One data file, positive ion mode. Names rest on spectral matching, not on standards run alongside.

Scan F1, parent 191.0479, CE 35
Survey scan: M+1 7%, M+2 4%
{"Mz": [76.022, 76.040, 88.022, 174.022, 191.049], "RelativeIntensity": [8.9, 6.5, 100.0, 4.3, 5.0], "assignment": ["C2H6NS+", "C2H6NO2+", "C3H6NS+", "C6H8NO3S+", "C6H11N2O3S+ precursor"]}
Interpretation: C6H11N2O3S+; most likely C6H10N2O3S as [M+H]+. No structure assigned. Likely class: Carboxylic acids and derivatives. Observed at 3.1 min.
Structure candidates for C6H10N2O3S [M+H]+, most likely first: 2-[[(4R)-1,3-thiazolidine-4-carbonyl]amino]acetic acid, O=C(O)CNC(=O)C1CSCN1 (in silico) 19%; none of these 81%

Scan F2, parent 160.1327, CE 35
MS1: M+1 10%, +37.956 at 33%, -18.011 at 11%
{"Mz": [74.060, 84.045, 102.055, 116.071, 120.066, 144.066], "RelativeIntensity": [33.4, 100.0, 52.1, 15.8, 37.2, 38.6], "assignment": ["C3H8NO+", "C4H6NO+", "C4H8NO2+", "C5H10NO2+", "", ""]}
Interpretation: Composition C8H18NO2+; not identified further. Observed at 3.2 min.

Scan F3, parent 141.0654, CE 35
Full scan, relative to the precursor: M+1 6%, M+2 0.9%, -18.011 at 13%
{"Mz": [95.061, 112.087, 141.066], "RelativeIntensity": [100.0, 2.2, 27.6], "assignment": ["C5H7N2+", "", "C6H9N2O2+ precursor"]}
Interpretation: C6H9N2O2+; most likely C6H8N2O2 as [M+H]+. No structure assigned. Observed at 3.3 min.
Structure candidates for C6H8N2O2 [M+H]+, most likely first: Methylimidazoleacetic acid, Cn1cnc(CC(=O)O)c1 26%; none of these 74%

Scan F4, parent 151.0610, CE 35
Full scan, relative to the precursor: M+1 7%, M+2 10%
{"Mz": [86.877, 94.040, 110.035, 139.168, 151.061], "RelativeIntensity": [1.1, 1.7, 4.3, 1.1, 100.0], "assignment": ["", "C4H4N3+", "C4H4N3O+", "", "C6H7N4O+ precursor"]}
Interpretation: Composition C6H7N4O+; not identified further. Observed at 3.3 min.

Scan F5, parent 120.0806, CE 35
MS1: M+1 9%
{"Mz": [74.060, 91.054, 93.070, 103.054, 118.065, 120.081], "RelativeIntensity": [0.7, 1.8, 6.4, 21.7, 0.5, 100.0], "assignment": ["", "C7H7+", "C7H9+", "C8H7+", "", "C8H10N+ precursor"]}
Interpretation: Composition C8H10N+; not identified further. May be an in-source fragment. Observed at 3.3 min.

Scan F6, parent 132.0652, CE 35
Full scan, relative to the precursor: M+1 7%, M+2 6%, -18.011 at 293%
{"Mz": [54.065, 62.929, 67.066, 72.045, 86.061, 90.055, 104.058, 114.055], "RelativeIntensity": [13.5, 20.4, 16.8, 87.0, 17.1, 60.9, 65.9, 100.0], "assignment": ["", "", "", "C3H6NO+", "C4H8NO+", "C3H8NO2+", "", "C5H8NO2+"]}
Interpretation: C5H10NO3+; most likely C5H9NO3 as [M+H]+. No structure assigned. Likely class: Carboxylic acids and derivatives. Observed at 3.4 min.
Structure candidates for C5H9NO3 [M+H]+, most likely first: N-Acetyl-beta-alanine, CC(=O)NCCC(=O)O 43%; N-acetylalanine, CC(=O)NC(C)C(=O)O 14%; none of these 43%

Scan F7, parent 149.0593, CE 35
{"Mz": [65.039, 79.055, 93.070, 103.054, 107.049, 113.060, 121.029, 121.038, 121.065, 149.059], "RelativeIntensity": [14.9, 27.9, 11.3, 85.0, 55.5, 18.0, 100.0, 16.8, 10.6, 16.5], "assignment": ["C5H5+", "C6H7+", "C7H9+", "C8H7+", "C7H7O+", "", "C7H5O2+", "", "C8H9O+", "C9H9O2+ precursor"]}
Interpretation: Composition C9H9O2+; not identified further. Observed at 3.9 min.

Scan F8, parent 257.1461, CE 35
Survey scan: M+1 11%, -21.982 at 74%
{"Mz": [74.097, 140.068], "RelativeIntensity": [3.8, 100.0], "assignment": ["", "C5H11NNaO2+"]}
Interpretation: Composition C10H22N2NaO4+; not identified further. Likely class: Carboxylic acids and derivatives. Observed at 4.5 min.

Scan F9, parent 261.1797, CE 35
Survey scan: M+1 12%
{"Mz": [118.086, 144.102], "RelativeIntensity": [23.7, 100.0], "assignment": ["C5H12NO2+", "C7H14NO2+"]}
Interpretation: Composition C12H25N2O4+; not identified further. Observed at 4.6 min.

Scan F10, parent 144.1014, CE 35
{"Mz": [58.066, 59.073, 60.081, 84.081, 85.029, 98.060, 117.070, 129.078, 144.102], "RelativeIntensity": [2.4, 0.9, 0.8, 4.2, 7.7, 0.7, 0.8, 2.5, 100.0], "assignment": ["C3H8N+", "", "C3H10N+", "C5H10N+", "C4H5O2+", "C5H8NO+", "", "", "C7H14NO2+ precursor"]}
Interpretation: Composition C7H14NO2+; not identified further. Likely class: Fatty Acyls. Observed at 4.8 min.
Structure candidates for C7H14NO2 [M]+, most likely first: 4-(trimethylammonio)but-2-enoate, C[N+](C)(C)CC=CC(=O)O 49%; none of these 51%

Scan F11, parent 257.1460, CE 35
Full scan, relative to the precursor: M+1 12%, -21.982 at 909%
{"Mz": [74.097, 140.068], "RelativeIntensity": [3.8, 100.0], "assignment": ["", "C5H11NNaO2+"]}
Interpretation: Composition C10H22N2NaO4+; not identified further. Likely class: Carboxylic acids and derivatives. Observed at 4.9 min.

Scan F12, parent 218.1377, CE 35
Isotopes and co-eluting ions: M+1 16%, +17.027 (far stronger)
{"Mz": [60.081, 71.050, 81.034, 99.044, 100.048, 105.097, 105.857, 117.055, 158.117, 159.065, 174.082, 218.138], "RelativeIntensity": [17.1, 6.4, 2.9, 80.3, 2.7, 2.3, 2.4, 64.6, 14.7, 100.0, 3.4, 64.4], "assignment": ["C3H10N+", "C4H7O+", "", "C5H7O2+", "", "", "", "C5H9O3+", "C8H16NO2+", "C7H11O4+", "", "C10H20NO4+ precursor"]}
Interpretation: Composition C10H20NO4+; not identified further. Observed at 4.9 min.

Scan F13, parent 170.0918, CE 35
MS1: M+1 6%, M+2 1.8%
{"Mz": [83.061, 96.069, 97.076, 109.076, 124.087, 125.071, 126.102, 170.092], "RelativeIntensity": [5.4, 20.4, 7.8, 34.7, 100.0, 3.2, 11.3, 49.7], "assignment": ["C4H7N2+", "", "C5H9N2+", "C6H9N2+", "C6H10N3+", "", "C6H12N3+", "C7H12N3O2+ precursor"]}
Interpretation: C7H12N3O2+; most likely C7H11N3O2 as [M+H]+. No structure assigned. Likely class: Carboxylic acids and derivatives. Observed at 5.1 min.
Structure candidates for C7H11N3O2 [M+H]+, most likely first: 3-methylhistidine, Cn1cncc1CC(N)C(=O)O 39%; 1-Methyl-L-histidine, Cn1cnc(CC(N)C(=O)O)c1 19%; none of these 42%

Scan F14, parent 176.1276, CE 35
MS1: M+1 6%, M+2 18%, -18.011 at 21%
{"Mz": [51.994, 60.081, 71.050, 85.029, 87.045, 99.045, 117.055, 144.977, 158.081, 176.128], "RelativeIntensity": [0.9, 23.6, 2.8, 27.8, 1.1, 1.4, 31.6, 1.4, 2.4, 100.0], "assignment": ["", "C3H10N+", "C4H7O+", "C4H5O2+", "", "C5H7O2+", "C5H9O3+", "", "", "C8H18NO3+ precursor"]}
Interpretation: Composition C8H18NO3+; not identified further. Observed at 5.1 min.

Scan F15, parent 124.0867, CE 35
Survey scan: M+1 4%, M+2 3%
{"Mz": [56.050, 81.045, 83.061, 93.045, 95.061, 96.068, 97.076, 124.087], "RelativeIntensity": [1.7, 1.5, 31.5, 1.8, 4.7, 1.3, 4.7, 100.0], "assignment": ["C3H6N+", "C4H5N2+", "C4H7N2+", "C5H5N2+", "C5H7N2+", "", "C5H9N2+", "C6H10N3+ precursor"]}
Interpretation: Composition C6H10N3+; not identified further. Observed at 5.2 min.

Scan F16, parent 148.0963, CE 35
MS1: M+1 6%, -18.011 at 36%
{"Mz": [58.066, 74.024, 84.081, 102.092, 104.071, 108.881, 113.059, 130.086, 148.097], "RelativeIntensity": [13.0, 24.9, 2.5, 3.8, 9.4, 1.3, 1.2, 2.1, 100.0], "assignment": ["C3H8N+", "C2H4NO2+", "C5H10N+", "C5H12NO+", "", "", "C6H9O2+", "C6H12NO2+", "C6H14NO3+ precursor"]}
Interpretation: C6H13NO3, [M+H]+: Hydroxyisoleucine or an isomer (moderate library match). CC(O)C(C)C(N)C(=O)O. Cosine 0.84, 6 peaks. Observed at 5.2 min.

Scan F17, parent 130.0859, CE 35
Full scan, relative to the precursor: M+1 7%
{"Mz": [74.024, 84.045, 84.081, 88.076, 130.086], "RelativeIntensity": [5.7, 4.4, 100.0, 2.7, 52.2], "assignment": ["C2H4NO2+", "C4H6NO+", "C5H10N+", "", "C6H12NO2+ precursor"]}
Interpretation: C6H12NO2+; most likely C6H11NO2 as [M+H]+. No structure assigned. Likely class: Carboxylic acids and derivatives. Observed at 5.3 min.
Structure candidates for C6H11NO2 [M+H]+, most likely first: Pipecolic acid, O=C(O)C1CCCCN1 33%; none of these 67%

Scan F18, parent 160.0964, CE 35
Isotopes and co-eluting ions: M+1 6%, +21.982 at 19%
{"Mz": [58.066, 60.081, 84.045, 85.029, 102.092, 103.039, 116.071], "RelativeIntensity": [32.3, 46.4, 100.0, 23.6, 36.0, 54.0, 48.3], "assignment": ["C3H8N+", "C3H10N+", "C4H6NO+", "C4H5O2+", "C5H12NO+", "C4H7O3+", "C5H10NO2+"]}
Interpretation: Composition C7H14NO3+; not identified further. Observed at 5.3 min.

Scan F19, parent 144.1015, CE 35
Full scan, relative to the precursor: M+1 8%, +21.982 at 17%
{"Mz": [61.083, 63.052, 72.081, 83.050, 84.081, 100.022, 100.076, 101.060, 119.049, 128.107], "RelativeIntensity": [12.1, 12.6, 35.3, 22.6, 28.3, 27.0, 26.6, 100.0, 28.3, 59.4], "assignment": ["", "", "C4H10N+", "C5H7O+", "C5H10N+", "", "C5H10NO+", "C5H9O2+", "", ""]}
Interpretation: Composition C7H14NO2+; not identified further. Observed at 5.5 min.

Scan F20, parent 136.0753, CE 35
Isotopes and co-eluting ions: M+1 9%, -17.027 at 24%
{"Mz": [91.055, 107.049, 109.065, 118.065, 119.049, 136.075], "RelativeIntensity": [100.0, 2.6, 2.4, 5.6, 65.8, 93.3], "assignment": ["C7H7+", "", "", "C8H8N+", "C8H7O+", "C8H10NO+ precursor"]}
Interpretation: Composition C8H10NO+; not identified further. Observed at 5.5 min.

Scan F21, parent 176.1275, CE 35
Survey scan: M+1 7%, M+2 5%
{"Mz": [60.081, 61.029, 71.050, 85.029, 89.024, 89.060, 107.034, 116.107, 117.055, 158.081, 176.128], "RelativeIntensity": [23.8, 1.2, 1.6, 12.1, 5.7, 7.6, 1.4, 1.4, 59.4, 1.7, 100.0], "assignment": ["C3H10N+", "", "", "C4H5O2+", "C3H5O3+", "C4H9O2+", "", "", "C5H9O3+", "", "C8H18NO3+ precursor"]}
Interpretation: Composition C8H18NO3+; not identified further. Observed at 5.7 min.

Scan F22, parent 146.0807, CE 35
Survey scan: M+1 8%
{"Mz": [82.066, 87.044, 100.076, 128.070, 146.081], "RelativeIntensity": [2.1, 3.9, 100.0, 5.3, 59.4], "assignment": ["", "", "C5H10NO+", "C6H10NO2+", "C6H12NO3+ precursor"]}
Interpretation: C6H12NO3+; most likely C6H11NO3 as [M+H]+. No structure assigned. Observed at 5.8 min.

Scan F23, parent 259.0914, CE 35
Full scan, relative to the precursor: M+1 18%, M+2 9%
{"Mz": [81.045, 127.050], "RelativeIntensity": [20.3, 100.0], "assignment": ["C4H5N2+", "C5H7N2O2+"]}
Interpretation: C10H15N2O6+; most likely C10H14N2O6 as [M+H]+. No structure assigned. Observed at 5.9 min.
Structure candidates for C10H14N2O6 [M+H]+, most likely first: Imidazoleacetic acid riboside, O=C(O)Cc1cn(C2OC(CO)C(O)C2O)cn1 45%; none of these 55%

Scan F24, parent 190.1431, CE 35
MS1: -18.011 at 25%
{"Mz": [53.987, 58.066, 60.081, 85.065, 116.070, 144.138, 149.023, 162.054, 190.143], "RelativeIntensity": [0.8, 1.3, 6.3, 11.5, 2.9, 18.0, 1.1, 3.8, 100.0], "assignment": ["", "C3H8N+", "C3H10N+", "C5H9O+", "C5H10NO2+", "C8H18NO+", "", "", "C9H20NO3+ precursor"]}
Interpretation: Composition C9H20NO3+; not identified further. Observed at 5.9 min.

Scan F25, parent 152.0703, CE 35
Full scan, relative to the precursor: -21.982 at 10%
{"Mz": [98.997, 107.073, 128.046, 134.060, 152.071], "RelativeIntensity": [1.4, 6.0, 1.8, 2.5, 100.0], "assignment": ["", "C7H9N+•", "", "C8H8NO+", "C8H10NO2+ precursor"]}
Interpretation: C8H10NO2+; most likely C8H9NO2 as [M+H]+. No structure assigned. Likely class: Pyridines and derivatives. Observed at 5.9 min.
Structure candidates for C8H9NO2 [M+H]+, most likely first: 2-(6-methyl-3-pyridinyl)acetic acid, Cc1ccc(CC(=O)O)cn1 12%; none of these 88%

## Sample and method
Species: Mus musculus
Mass spectrometer: Thermo Q Exactive Orbitrap
Genotype: wild type
Material: placenta
Method: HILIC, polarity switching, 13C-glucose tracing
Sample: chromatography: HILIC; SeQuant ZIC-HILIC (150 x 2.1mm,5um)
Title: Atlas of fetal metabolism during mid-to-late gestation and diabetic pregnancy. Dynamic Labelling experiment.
